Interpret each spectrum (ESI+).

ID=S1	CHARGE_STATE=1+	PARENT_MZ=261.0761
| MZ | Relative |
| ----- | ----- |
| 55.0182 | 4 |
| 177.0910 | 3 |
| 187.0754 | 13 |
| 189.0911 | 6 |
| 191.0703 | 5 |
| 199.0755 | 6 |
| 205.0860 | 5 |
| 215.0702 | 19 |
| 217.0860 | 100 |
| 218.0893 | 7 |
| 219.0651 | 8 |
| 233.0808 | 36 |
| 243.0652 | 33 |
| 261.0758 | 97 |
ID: The ion is C14H13O5+. tR 3.6 min.
Peak formulas, by exact mass: 187.0754 = C12H11O2+ (C2H2O3 lost); 189.0911 = C12H13O2+ (C2O3 lost); 191.0703 = C11H11O3+ (C3H2O2 lost); 199.0755 = C13H11O2+ (CH2O3 lost); 205.0860 = C12H13O3+ (C2O2 lost); 215.0702 = C13H11O3+ (CH2O2 lost); 217.0860 = C13H13O3+ (CO2 lost); 219.0651 = C12H11O4+ (C2H2O lost); 233.0808 = C13H13O4+ (CO lost); 243.0652 = C14H11O4+ (H2O lost); 261.0758 = precursor

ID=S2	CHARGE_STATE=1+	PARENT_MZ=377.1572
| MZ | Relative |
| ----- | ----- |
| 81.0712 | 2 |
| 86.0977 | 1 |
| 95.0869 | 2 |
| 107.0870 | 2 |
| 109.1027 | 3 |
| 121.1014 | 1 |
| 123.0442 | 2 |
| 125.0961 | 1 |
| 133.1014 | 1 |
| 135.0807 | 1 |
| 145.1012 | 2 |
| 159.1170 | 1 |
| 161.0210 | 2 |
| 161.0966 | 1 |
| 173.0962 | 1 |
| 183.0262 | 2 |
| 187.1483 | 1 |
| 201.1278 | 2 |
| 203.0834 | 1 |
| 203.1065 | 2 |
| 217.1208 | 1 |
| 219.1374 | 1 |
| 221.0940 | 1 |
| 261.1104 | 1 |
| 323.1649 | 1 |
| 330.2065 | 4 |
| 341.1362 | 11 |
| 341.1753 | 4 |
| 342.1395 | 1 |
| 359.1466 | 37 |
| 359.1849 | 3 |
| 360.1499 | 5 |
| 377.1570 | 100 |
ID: C18H26NaO7+; most likely C18H26O7 as [M+Na]+. No structure assigned. tR 3.6 min.
Peak formulas, by exact mass: 123.0442 = C7H7O2+; 145.1012 = C11H13+; 161.0210 = C7H6NaO3+; 183.0262 = C6H8NaO5+; 201.1278 = C14H17O+; 203.1065 = C13H15O2+; 359.1466 = C18H24NaO6+ (H2O lost); 377.1570 = precursor

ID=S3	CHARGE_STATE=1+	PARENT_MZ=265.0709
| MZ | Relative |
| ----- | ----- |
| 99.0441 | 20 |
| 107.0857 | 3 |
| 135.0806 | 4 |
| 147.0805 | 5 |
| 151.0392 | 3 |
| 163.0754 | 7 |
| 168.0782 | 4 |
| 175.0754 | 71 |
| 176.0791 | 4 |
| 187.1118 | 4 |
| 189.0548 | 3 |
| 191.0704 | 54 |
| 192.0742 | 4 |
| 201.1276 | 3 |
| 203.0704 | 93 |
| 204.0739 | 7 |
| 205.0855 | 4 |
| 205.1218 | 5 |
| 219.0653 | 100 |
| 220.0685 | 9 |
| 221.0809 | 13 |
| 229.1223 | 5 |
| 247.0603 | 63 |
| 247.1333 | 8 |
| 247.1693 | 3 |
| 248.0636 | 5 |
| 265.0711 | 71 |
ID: C13H13O6+; most likely C13H12O6 as [M+H]+. No structure assigned. tR 3.6 min.
Peak formulas, by exact mass: 99.0441 = C5H7O2+; 147.0805 = C10H11O+; 163.0754 = C10H11O2+; 175.0754 = C11H11O2+ (C2H2O4 lost); 191.0704 = C11H11O3+ (C2H2O3 lost); 203.0704 = C12H11O3+ (CH2O3 lost); 219.0653 = C12H11O4+ (CH2O2 lost); 221.0809 = C12H13O4+ (CO2 lost); 247.0603 = C13H11O5+ (H2O lost); 265.0711 = precursor
Chance of each structure for C13H12O6 [M+H]+: COc1cc(O)c2c(c1)C1OC(=O)CC1(C)OC2=O: 26%; not listed: 74%

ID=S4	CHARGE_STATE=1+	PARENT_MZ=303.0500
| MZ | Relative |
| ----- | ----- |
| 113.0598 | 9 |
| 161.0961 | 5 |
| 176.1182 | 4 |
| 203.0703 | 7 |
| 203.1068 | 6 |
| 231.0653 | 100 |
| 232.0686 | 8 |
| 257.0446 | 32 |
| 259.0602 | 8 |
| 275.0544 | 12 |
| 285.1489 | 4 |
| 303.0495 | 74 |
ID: The ion is C15H11O7+. tR 3.7 min.
Peak formulas, by exact mass: 203.0703 = C12H11O3+ (C3O4 lost); 231.0653 = C13H11O4+ (C2O3 lost); 257.0446 = C14H9O5+ (CH2O2 lost); 259.0602 = C14H11O5+ (CO2 lost); 275.0544 = C14H11O6+ (CO lost); 303.0495 = precursor

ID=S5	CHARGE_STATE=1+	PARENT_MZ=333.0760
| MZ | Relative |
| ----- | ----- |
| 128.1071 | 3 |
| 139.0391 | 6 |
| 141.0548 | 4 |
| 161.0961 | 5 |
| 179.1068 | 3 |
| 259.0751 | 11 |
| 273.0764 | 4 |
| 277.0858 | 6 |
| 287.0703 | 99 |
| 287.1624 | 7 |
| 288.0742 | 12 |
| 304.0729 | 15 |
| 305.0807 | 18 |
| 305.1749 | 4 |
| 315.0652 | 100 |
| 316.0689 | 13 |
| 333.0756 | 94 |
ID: The ion is C20H13O5+. tR 3.7 min.
Peak formulas, by exact mass: 259.0751 = C18H11O2+ (C2H2O3 lost); 277.0858 = C18H13O3+ (C2O2 lost); 287.0703 = C19H11O3+ (CH2O2 lost); 304.0729 = C19H12O4+•; 305.0807 = C19H13O4+ (CO lost); 315.0652 = C20H11O4+ (H2O lost); 333.0756 = precursor

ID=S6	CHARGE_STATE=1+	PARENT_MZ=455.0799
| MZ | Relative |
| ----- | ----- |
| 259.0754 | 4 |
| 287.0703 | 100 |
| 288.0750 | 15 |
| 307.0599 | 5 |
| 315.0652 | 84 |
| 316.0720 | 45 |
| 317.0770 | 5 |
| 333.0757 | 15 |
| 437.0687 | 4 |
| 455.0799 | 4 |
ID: No annotation. tR 3.7 min.

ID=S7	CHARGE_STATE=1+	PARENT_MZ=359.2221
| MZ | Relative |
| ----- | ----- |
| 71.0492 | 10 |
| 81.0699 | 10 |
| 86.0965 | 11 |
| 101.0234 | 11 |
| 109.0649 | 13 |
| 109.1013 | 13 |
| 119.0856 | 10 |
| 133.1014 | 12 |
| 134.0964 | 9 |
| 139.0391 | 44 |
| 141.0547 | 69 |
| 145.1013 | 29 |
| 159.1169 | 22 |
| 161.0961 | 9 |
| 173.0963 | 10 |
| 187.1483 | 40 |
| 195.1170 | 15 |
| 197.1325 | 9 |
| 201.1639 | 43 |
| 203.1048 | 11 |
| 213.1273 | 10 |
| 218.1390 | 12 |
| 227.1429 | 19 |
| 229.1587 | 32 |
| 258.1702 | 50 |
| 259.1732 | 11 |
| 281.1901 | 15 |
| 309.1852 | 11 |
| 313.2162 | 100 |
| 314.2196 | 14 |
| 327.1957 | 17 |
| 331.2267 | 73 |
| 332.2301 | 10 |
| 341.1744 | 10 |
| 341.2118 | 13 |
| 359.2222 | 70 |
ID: Precursor ion composition C22H31O4+; no structure assigned. tR 3.7 min.
Peak formulas, by exact mass: 71.0492 = C4H7O+; 81.0699 = C6H9+; 101.0234 = C4H5O3+; 109.0649 = C7H9O+; 109.1013 = C8H13+; 119.0856 = C9H11+; 133.1014 = C10H13+; 139.0391 = C7H7O3+; 141.0547 = C7H9O3+; 145.1013 = C11H13+; 159.1169 = C12H15+; 161.0961 = C11H13O+; 173.0963 = C12H13O+; 187.1483 = C14H19+; 195.1170 = C15H15+; 197.1325 = C15H17+; 201.1639 = C15H21+; 213.1273 = C15H17O+; 227.1429 = C16H19O+; 229.1587 = C16H21O+; 281.1901 = C20H25O+ (C2H6O3 lost); 309.1852 = C21H25O2+ (CH6O2 lost); 313.2162 = C21H29O2+ (CH2O2 lost); 327.1957 = C21H27O3+ (CH4O lost); 331.2267 = C21H31O3+ (CO lost); 341.2118 = C22H29O3+ (H2O lost); 359.2222 = precursor

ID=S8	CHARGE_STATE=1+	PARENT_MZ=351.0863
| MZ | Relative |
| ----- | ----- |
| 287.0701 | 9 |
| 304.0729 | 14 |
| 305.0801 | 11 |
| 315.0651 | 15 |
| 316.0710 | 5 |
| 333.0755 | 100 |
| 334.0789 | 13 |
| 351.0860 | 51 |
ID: C20H15O6+; most likely C20H14O6 as [M+H]+. No structure assigned. tR 3.7 min.
Peak formulas, by exact mass: 287.0701 = C19H11O3+ (CH2O2 + H2O lost); 304.0729 = C19H12O4+•; 305.0801 = C19H13O4+ (CH2O2 lost); 315.0651 = C20H11O4+ (2 H2O lost); 333.0755 = C20H13O5+ (H2O lost); 351.0860 = precursor
Chance of each structure for C20H14O6 [M+H]+: Stemphyltoxin II, O=C1CCC2(O)c3c(ccc(O)c31)-c1ccc(O)c3c1C2C1OC1C3=O: 10%; O=C1C=Cc2c3c4c(c(O)ccc4c4ccc(O)c1c24)C(O)C(O)C3O: 9%; Alteichin, O=C1CC(O)C2c3c(ccc(O)c31)-c1ccc(O)c3c1C2(O)C=CC3=O: 4%; not listed: 77%

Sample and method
Species: Alternaria
MS platform: Q Exactive
Preparation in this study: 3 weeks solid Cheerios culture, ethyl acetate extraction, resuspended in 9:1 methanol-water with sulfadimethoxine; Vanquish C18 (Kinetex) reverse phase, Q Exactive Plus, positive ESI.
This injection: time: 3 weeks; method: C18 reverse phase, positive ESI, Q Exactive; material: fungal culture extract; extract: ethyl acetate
Dataset: Chemical and Genetic Fungal Diversity
Accession: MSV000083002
